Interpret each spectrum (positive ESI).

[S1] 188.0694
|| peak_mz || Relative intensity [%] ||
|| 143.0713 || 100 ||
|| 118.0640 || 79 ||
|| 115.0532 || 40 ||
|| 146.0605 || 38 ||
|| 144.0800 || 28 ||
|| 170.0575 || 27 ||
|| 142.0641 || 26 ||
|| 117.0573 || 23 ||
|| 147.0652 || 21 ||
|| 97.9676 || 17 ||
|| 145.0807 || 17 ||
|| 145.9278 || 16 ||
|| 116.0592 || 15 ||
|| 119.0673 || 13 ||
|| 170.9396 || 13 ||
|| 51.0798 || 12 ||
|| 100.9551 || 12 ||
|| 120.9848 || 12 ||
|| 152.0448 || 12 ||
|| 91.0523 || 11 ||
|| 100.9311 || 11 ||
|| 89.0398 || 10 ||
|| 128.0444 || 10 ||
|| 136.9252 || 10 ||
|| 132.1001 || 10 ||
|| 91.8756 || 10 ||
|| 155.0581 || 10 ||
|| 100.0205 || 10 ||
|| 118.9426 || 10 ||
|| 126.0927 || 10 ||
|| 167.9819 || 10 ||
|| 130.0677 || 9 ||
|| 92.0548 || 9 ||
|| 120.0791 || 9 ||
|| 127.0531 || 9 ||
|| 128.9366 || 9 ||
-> Composition C11H10NO2+; not identified further. Elutes at 0.6 min.
Peaks: 91.0523 C7H7+ (C4H3NO2 lost) | 115.0532 C9H7+ (C2H3NO2 lost) | 118.0640 C8H8N+ (C3H2O2 lost) | 127.0531 C10H7+ (CH3NO2 lost) | 142.0641 C10H8N+ (CH2O2 lost) | 144.0800 C10H10N+ (CO2 lost) | 146.0605 C9H8NO+ (C2H2O lost)

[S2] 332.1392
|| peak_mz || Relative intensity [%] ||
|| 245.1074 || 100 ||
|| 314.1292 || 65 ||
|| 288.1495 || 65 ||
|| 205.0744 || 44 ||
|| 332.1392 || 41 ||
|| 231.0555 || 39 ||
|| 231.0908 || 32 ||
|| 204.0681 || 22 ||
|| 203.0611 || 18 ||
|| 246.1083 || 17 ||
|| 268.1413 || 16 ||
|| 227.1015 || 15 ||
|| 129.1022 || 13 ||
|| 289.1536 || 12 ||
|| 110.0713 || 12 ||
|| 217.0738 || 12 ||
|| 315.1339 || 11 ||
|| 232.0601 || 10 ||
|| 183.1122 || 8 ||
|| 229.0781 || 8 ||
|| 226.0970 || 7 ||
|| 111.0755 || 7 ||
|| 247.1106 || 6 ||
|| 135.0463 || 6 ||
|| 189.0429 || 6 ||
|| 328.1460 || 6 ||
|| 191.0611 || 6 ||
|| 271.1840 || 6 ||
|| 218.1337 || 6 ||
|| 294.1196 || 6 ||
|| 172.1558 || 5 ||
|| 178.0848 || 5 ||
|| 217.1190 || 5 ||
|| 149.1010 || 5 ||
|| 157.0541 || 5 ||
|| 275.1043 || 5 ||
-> Likely formula C17H18FN3O3 ([M+H]+, ion C17H19FN3O3+). Likely class: Quinolines and derivatives. Elutes at 3.1 min.
Peaks: 178.0848 C10H12NO2+ | 191.0611 C10H8FN2O+ | 203.0611 C11H8FN2O+ | 217.0738 C15H9N2+ | 218.1337 C14H17FN+ | 231.0555 C12H8FN2O2+ | 268.1413 C16H18N3O+ (CHFO2 lost) | 288.1495 C16H19FN3O+ (CO2 lost) | 294.1196 C17H16N3O2+ (H3FO lost) | 314.1292 C17H17FN3O2+ (H2O lost) | 332.1392 precursor

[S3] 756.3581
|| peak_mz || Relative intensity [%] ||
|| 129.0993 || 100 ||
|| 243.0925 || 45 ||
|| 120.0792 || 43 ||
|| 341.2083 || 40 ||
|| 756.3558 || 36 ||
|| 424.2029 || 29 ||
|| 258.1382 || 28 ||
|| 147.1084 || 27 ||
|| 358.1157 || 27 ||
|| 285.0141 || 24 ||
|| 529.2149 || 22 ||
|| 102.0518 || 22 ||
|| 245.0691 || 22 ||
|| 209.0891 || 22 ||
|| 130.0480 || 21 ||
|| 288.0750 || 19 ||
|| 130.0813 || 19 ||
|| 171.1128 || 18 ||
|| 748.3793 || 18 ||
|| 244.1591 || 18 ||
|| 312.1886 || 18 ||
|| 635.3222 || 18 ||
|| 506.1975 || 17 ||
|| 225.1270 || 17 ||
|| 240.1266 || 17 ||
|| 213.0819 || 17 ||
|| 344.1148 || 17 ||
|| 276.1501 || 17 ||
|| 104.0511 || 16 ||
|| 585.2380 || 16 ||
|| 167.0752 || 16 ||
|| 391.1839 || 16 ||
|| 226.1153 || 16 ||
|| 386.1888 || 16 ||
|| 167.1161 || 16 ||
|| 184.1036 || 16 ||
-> Best formula C40H47F2N9O2S as [M+H]+; not identified further. Elutes at 3.6 min.
Peaks: 167.0752 C4H12FN4S+ | 171.1128 C8H15N2O2+ | 756.3558 precursor

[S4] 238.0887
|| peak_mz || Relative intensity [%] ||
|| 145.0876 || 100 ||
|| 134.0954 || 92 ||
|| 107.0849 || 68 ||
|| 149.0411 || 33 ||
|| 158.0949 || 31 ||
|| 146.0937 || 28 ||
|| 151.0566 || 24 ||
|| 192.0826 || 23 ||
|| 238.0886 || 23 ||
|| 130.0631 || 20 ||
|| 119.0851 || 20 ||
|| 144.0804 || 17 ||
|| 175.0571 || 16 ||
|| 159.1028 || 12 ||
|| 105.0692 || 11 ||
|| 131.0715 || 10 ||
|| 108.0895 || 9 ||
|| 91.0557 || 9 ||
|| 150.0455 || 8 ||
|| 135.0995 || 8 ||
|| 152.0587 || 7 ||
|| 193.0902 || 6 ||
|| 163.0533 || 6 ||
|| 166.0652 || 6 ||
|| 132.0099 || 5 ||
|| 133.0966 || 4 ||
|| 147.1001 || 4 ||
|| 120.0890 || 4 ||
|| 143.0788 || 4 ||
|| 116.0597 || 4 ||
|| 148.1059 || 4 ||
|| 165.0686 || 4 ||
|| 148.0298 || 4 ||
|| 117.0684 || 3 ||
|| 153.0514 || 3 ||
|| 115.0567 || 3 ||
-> Likely formula C12H15NO2S ([M+H]+, ion C12H16NO2S+). Likely class: Carboxylic acids and derivatives. Elutes at 4.2 min.
Peaks: 91.0557 C4H11S+ | 105.0692 C8H9+ | 107.0849 C8H11+ | 119.0851 C9H11+ | 130.0631 C9H8N+ | 132.0099 C4H6NO2S+ | 134.0954 C9H12N+ | 144.0804 C10H10N+ (C2H6O2S lost) | 149.0411 C9H9S+ (C3H7NO2 lost) | 151.0566 C9H11S+ (C3H5NO2 lost) | 158.0949 C11H12N+ (CH4O2S lost) | 166.0652 C12H8N+ (H8O2S lost) | 175.0571 C11H11S+ (CH5NO2 lost) | 192.0826 C11H14NS+ (CH2O2 lost) | 238.0886 precursor
Ranked candidates for C12H15NO2S [M+H]+: 2-(3,4-dimethylphenyl)-1,3-thiazolidine-4-carboxylic acid, Cc1ccc(C2NC(C(=O)O)CS2)cc1C, p=16% | 2-(3,5-dimethylphenyl)-1,3-thiazolidine-4-carboxylic acid, Cc1cc(C)cc(C2NC(C(=O)O)CS2)c1, p=16% | something else, p=68%

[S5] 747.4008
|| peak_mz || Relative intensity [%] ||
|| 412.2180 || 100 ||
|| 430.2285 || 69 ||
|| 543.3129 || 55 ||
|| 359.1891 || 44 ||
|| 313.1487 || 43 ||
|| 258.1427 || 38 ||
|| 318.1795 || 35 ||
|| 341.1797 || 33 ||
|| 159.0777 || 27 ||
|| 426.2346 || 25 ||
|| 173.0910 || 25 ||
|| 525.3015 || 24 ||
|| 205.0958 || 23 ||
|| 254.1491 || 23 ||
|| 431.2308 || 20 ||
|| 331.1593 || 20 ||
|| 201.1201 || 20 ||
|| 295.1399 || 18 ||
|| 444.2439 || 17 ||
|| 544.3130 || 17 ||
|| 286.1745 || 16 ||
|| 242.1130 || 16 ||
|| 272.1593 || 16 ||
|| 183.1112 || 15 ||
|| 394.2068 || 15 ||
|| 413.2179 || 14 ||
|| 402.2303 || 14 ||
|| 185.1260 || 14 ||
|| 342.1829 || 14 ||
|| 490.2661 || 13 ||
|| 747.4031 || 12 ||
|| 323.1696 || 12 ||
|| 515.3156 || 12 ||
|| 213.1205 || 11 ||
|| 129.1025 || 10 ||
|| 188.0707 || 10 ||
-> Likely formula C35H54N8O10 ([M+H]+, ion C35H55N8O10+). Elutes at 4.8 min.
Peaks: 173.0910 C7H13N2O3+ | 183.1112 C9H15N2O2+ | 188.0707 C11H10NO2+ | 205.0958 C11H13N2O2+ | 254.1491 C12H20N3O3+ | 318.1795 C17H24N3O3+ | 747.4031 precursor

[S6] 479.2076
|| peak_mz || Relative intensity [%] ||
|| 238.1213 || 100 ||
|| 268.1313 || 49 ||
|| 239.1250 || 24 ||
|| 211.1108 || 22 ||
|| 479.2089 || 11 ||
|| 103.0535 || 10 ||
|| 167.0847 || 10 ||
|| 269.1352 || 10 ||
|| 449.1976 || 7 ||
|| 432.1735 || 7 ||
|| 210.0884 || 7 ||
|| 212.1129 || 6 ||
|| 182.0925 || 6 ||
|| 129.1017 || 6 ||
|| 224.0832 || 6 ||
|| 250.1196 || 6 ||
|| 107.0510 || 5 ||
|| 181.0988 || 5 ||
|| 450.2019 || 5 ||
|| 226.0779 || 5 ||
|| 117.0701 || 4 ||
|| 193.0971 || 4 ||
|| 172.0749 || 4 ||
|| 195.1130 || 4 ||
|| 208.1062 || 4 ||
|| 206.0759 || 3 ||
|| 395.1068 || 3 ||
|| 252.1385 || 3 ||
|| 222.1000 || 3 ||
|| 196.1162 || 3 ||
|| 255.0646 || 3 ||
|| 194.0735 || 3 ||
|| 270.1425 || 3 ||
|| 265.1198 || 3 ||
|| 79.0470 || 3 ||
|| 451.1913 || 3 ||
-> Likely formula C28H31ClN2O3 ([M+H]+, ion C28H32ClN2O3+). Likely class: Benzene and substituted derivatives. Elutes at 5.8 min.
Peaks: 103.0535 C8H7+ | 167.0847 C13H11+ | 182.0925 C7H17ClNO2+ | 211.1108 C15H15O+ | 224.0832 C12H15ClNO+ | 238.1213 C16H16NO+ | 268.1313 C17H18NO2+ | 432.1735 C27H27ClNO2+ (CH5NO lost) | 449.1976 C27H30ClN2O2+ (CH2O lost) | 479.2089 precursor

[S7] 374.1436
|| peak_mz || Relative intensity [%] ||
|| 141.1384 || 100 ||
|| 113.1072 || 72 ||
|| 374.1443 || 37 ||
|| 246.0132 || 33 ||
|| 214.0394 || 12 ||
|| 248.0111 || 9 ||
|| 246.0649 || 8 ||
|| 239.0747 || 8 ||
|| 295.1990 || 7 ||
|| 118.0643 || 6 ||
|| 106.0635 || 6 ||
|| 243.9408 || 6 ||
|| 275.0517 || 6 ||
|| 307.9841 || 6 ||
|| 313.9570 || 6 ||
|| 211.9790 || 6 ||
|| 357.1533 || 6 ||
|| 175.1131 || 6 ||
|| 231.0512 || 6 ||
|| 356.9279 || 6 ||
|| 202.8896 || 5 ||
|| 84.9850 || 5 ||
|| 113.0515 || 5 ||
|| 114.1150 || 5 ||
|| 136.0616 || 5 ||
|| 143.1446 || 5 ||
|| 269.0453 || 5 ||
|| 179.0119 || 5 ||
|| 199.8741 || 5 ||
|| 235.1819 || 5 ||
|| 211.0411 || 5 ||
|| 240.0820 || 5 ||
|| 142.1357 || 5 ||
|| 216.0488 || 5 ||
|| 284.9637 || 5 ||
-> Tentative: prochlorperazine (C20H24ClN3S, [M+H]+), CN1CCN(CCCN2c3ccccc3Sc3ccc(Cl)cc32)CC1, or a close isomer. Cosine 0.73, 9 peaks. Elutes at 5.9 min.
Peaks: 113.1072 C6H13N2+ | 141.1384 C8H17N2+ | 214.0394 C13H9ClN+ | 240.0820 C15H14NS+ | 246.0132 C13H9ClNS+ | 374.1443 precursor

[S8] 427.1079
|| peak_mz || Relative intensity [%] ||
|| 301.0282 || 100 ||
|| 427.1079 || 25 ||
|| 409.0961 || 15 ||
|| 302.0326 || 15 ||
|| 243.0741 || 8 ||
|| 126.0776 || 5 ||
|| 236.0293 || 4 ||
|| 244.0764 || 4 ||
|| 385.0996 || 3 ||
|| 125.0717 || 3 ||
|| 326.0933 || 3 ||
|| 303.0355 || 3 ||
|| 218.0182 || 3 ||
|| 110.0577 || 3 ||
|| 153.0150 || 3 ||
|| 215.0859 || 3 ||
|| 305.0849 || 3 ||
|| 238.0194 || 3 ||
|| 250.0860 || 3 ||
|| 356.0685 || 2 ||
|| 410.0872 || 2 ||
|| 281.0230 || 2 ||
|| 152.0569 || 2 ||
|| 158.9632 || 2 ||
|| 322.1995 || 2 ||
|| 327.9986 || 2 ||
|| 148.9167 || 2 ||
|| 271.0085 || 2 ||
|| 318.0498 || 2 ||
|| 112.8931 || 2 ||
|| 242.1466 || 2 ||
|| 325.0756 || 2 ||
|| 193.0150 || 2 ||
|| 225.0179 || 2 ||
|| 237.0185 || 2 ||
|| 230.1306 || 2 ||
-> C15H14F3N8O4+ fits the precursor and fragments; [M+H]+ of C15H13F3N8O4. Structure not assigned. Elutes at 6.1 min.
Peaks: 409.0961 C15H12F3N8O3+ (H2O lost) | 427.1079 precursor

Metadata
Source: Homo sapiens
Mass spectrometer: maXis
Material: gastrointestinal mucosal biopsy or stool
Method: aqueous extract, maXis
Data set: Human dataset
Keywords: Human, Gastrointestinal tract
